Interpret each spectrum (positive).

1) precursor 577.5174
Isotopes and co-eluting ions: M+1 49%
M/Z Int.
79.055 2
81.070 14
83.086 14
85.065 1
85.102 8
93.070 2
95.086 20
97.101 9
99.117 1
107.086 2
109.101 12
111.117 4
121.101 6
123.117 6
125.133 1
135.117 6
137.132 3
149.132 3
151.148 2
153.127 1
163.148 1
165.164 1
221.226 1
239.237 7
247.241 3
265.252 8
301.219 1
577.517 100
The ion is C37H69O4+. Class: Glycerolipids. Retention 8.6 min. CE 25.

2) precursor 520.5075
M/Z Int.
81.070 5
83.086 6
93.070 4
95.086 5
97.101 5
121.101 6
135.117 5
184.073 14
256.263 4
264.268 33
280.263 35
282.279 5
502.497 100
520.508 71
Peaks explained: 502.497 C34H64NO+, 280.263 C18H34NO+, 264.268 C18H34N+. Head-group and chain ions give ceramide: Cer 18:1;O2/16:0, C34H67NO3, [M+H-H2O]+. Double-bond positions are not determined. Retention 8.6 min. CE 25.

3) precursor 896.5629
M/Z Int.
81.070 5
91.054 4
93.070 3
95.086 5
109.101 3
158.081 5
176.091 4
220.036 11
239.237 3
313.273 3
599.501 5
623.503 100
Not annotated. Retention 8.6 min. CE 25.

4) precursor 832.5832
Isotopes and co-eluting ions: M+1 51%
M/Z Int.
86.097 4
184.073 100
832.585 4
C48H83NO8P+; most likely C48H82NO8P as [M+H]+. No structure assigned. Class: Glycerophospholipids. Retention 8.6 min. CE 25.

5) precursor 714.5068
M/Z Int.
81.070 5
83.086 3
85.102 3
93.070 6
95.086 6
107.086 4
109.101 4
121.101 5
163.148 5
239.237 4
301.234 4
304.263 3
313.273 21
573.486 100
Fragments: 573.486 C37H65O4+, 163.148 C12H19+, 121.101 C9H13+, 95.086 C7H11+, 93.070 C7H9+, 81.070 C6H9+. phosphatidylethanolamine; PE 34:3; C39H72NO8P; [M+H]+. Retention 8.6 min. CE 25.

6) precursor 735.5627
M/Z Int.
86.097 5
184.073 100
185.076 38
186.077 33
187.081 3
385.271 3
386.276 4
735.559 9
Unknown. Retention 8.6 min. CE 25.

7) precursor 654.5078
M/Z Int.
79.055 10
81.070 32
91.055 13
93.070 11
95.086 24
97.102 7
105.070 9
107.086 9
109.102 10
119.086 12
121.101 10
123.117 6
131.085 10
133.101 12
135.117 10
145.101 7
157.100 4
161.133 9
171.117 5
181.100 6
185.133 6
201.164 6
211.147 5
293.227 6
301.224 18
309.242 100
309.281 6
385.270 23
C41H68NO5+; most likely C41H64O5 as [M+NH4]+. No structure assigned. Class: Glycerolipids. Retention 8.6 min. CE 25.

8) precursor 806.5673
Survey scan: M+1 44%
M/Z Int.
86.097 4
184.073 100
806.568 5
[M+H]+ of PC 38:6, C46H80NO8P. Retention 8.6 min. CE 25.

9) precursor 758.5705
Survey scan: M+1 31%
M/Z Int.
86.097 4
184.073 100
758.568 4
[M+H]+ of PC 34:2, C42H80NO8P. Retention 8.6 min. CE 25.

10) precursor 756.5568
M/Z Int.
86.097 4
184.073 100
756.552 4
C42H79NO8P+; most likely C42H78NO8P as [M+H]+. No structure assigned. Class: Glycerophospholipids. Retention 8.6 min. CE 25.

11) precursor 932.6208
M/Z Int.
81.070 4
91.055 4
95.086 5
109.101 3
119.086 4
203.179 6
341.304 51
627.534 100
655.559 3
No annotation. Retention 8.7 min. CE 25.

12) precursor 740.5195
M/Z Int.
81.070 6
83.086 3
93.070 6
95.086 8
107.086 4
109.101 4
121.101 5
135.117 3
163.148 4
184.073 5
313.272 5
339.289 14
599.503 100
Peaks explained: 599.503 C39H67O4+, 339.289 C21H39O3+, 95.086 C7H11+. Fragments are those of a phosphatidylethanolamine. Mass fits PE 36:4, C41H74NO8P, as [M+H]+. Retention 8.7 min. CE 25.

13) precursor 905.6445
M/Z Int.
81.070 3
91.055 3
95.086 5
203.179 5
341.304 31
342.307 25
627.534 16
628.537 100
Unknown. Retention 8.7 min. CE 25.

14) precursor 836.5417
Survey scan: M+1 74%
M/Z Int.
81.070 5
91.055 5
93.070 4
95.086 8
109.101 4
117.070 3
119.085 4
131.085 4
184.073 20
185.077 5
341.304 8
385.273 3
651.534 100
Assigned ions: 341.304 C21H41O3+, 95.086 C7H11+, 91.055 C7H7+, 81.070 C6H9+. Fragments are those of a phosphatidylserine. Mass fits PS 40:6, C46H78NO10P, as [M+H]+. Retention 8.7 min. CE 25.

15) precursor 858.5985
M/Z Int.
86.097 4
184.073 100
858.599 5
Assigned ions: 184.073 C5H15NO4P+, 86.097 C5H12N+. C50H85NO8P+; most likely C50H84NO8P as [M+H]+. No structure assigned. Class: Glycerophospholipids. Retention 8.7 min. CE 25.

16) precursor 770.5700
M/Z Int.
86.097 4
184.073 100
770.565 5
The ion is C43H81NO8P+. Class: Glycerophospholipids. Retention 8.7 min. CE 25.

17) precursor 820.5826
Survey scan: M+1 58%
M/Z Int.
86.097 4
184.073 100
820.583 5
C47H83NO8P+; most likely C47H82NO8P as [M+H]+. No structure assigned. Class: Glycerophospholipids. Retention 8.7 min. CE 25.

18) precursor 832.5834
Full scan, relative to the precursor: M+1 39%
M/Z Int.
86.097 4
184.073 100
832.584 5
C48H83NO8P+; most likely C48H82NO8P as [M+H]+. No structure assigned. Class: Glycerophospholipids. Retention 8.7 min. CE 25.

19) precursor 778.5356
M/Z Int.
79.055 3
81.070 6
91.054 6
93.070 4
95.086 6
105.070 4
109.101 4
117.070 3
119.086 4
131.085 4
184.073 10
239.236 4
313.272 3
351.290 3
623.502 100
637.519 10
The ion is C44H77NO8P+. Class: Glycerophospholipids. Retention 8.7 min. CE 25.

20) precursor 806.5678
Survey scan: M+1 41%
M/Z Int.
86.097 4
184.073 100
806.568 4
[M+H]+ of PC 38:6, C46H80NO8P. Retention 8.7 min. CE 25.

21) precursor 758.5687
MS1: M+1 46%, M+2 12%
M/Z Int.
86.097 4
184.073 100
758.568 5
[M+H]+ of PC 34:2, C42H80NO8P. Retention 8.8 min. CE 25.

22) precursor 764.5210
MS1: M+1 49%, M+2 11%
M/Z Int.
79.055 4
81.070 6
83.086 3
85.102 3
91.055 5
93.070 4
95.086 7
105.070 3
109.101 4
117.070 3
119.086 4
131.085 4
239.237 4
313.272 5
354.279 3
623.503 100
Level 3: PE 38:6 | C43H74NO8P | [M+H]+. Retention 8.8 min. CE 25.

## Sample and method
Organism or sample type: Mus musculus
MS platform: Thermo Q Exactive Plus Orbitrap
Study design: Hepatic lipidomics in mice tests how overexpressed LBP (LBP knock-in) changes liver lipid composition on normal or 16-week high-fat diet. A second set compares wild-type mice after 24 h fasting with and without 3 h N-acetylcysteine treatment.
Genotype: wild type
Treatment: 24 h fasting, no NAC
Material: liver
Method: positive mode, reversed phase C18
Run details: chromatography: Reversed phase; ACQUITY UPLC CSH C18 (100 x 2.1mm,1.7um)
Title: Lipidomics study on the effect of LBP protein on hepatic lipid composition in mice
